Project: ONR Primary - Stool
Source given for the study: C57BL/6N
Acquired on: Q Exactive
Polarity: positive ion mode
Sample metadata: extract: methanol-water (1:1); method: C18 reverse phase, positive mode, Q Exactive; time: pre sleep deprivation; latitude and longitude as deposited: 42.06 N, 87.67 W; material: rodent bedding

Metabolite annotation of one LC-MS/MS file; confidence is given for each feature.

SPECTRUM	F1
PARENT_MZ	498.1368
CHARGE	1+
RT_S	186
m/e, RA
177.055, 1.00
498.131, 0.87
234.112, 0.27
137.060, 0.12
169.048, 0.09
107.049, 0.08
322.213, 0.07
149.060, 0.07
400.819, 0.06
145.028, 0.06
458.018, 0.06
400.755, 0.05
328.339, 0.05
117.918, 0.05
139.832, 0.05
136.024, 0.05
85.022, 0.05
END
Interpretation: Unknown.

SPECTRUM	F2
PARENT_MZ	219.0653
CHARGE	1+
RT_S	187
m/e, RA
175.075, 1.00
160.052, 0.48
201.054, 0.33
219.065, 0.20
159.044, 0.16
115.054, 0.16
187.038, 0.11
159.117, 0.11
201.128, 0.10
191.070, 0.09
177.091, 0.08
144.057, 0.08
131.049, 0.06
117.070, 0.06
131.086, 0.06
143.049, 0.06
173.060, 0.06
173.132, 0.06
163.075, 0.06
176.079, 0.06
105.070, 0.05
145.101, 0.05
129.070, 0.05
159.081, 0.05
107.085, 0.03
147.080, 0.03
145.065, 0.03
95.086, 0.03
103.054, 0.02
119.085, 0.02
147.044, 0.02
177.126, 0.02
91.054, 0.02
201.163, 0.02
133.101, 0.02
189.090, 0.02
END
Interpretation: Composition C12H11O4+; not identified further.
Peak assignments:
  105.070 = C8H9+
  115.054 = C9H7+
  117.070 = C9H9+
  129.070 = C10H9+
  131.049 = C9H7O+
  131.086 = C10H11+
  143.049 = C10H7O+
  159.044 = C10H7O2+
  160.052 = C10H8O2+•
  163.075 = C10H11O2+
  173.060 = C11H9O2+
  175.075 = C11H11O2+
  187.038 = C11H7O3+
  191.070 = C11H11O3+
  201.054 = C12H9O3+
  219.065 = C12H11O4+ (precursor)

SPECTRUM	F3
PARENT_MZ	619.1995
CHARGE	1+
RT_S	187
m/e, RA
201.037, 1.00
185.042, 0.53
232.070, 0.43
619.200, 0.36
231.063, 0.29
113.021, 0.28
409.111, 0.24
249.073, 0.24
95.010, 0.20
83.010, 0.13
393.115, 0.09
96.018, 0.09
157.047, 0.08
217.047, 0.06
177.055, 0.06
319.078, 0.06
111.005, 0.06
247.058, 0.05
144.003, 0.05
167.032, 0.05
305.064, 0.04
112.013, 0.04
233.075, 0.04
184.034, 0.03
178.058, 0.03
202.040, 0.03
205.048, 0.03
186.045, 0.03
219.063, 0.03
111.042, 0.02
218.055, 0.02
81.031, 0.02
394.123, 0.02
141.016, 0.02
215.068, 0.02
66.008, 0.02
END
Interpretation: Ion C28H36NaO14+, likely [M+Na]+ of C28H36O14; structure open.
Peak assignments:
  83.010 = C2H4NaO2+
  95.010 = C3H4NaO2+
  111.005 = C3H4NaO3+
  113.021 = C3H6NaO3+
  157.047 = C5H10NaO4+
  167.032 = C6H8NaO4+
  177.055 = C10H9O3+
  185.042 = C6H10NaO5+
  201.037 = C6H10NaO6+
  217.047 = C10H10NaO4+
  231.063 = C11H12NaO4+
  232.070 = C11H13NaO4+•
  247.058 = C11H12NaO5+
  249.073 = C11H14NaO5+
  305.064 = C13H14NaO7+
  319.078 = C14H16NaO7+
  393.115 = C17H22NaO9+
  409.111 = C17H22NaO10+
  619.200 = C28H36NaO14+ (precursor)

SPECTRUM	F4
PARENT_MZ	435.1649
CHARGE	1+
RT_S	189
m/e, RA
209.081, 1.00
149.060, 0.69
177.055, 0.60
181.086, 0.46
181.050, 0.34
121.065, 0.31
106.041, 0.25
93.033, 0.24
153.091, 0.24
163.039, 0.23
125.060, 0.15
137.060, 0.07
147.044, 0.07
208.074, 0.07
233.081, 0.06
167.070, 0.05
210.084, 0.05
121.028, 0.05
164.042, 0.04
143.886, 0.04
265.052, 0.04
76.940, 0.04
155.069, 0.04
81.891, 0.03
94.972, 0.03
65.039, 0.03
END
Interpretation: Ion C22H27O9+, likely [M+H]+ of C22H26O9; structure open.
Peak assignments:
  93.033 = C6H5O+
  106.041 = C7H6O+•
  121.028 = C7H5O2+
  121.065 = C8H9O+
  125.060 = C7H9O2+
  137.060 = C8H9O2+
  147.044 = C9H7O2+
  149.060 = C9H9O2+
  153.091 = C9H13O2+
  163.039 = C9H7O3+
  167.070 = C9H11O3+
  177.055 = C10H9O3+
  181.050 = C9H9O4+
  181.086 = C10H13O3+
  209.081 = C11H13O4+
  233.081 = C13H13O4+

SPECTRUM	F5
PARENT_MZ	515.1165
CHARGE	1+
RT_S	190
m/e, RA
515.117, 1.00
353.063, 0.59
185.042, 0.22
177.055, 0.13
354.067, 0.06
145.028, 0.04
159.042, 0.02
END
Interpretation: Ion C23H24NaO12+, likely [M+Na]+ of C23H24O12; structure open.
Peak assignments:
  145.028 = C9H5O2+
  177.055 = C10H9O3+
  185.042 = C6H10NaO5+
  353.063 = C17H14NaO7+
  515.117 = C23H24NaO12+ (precursor)
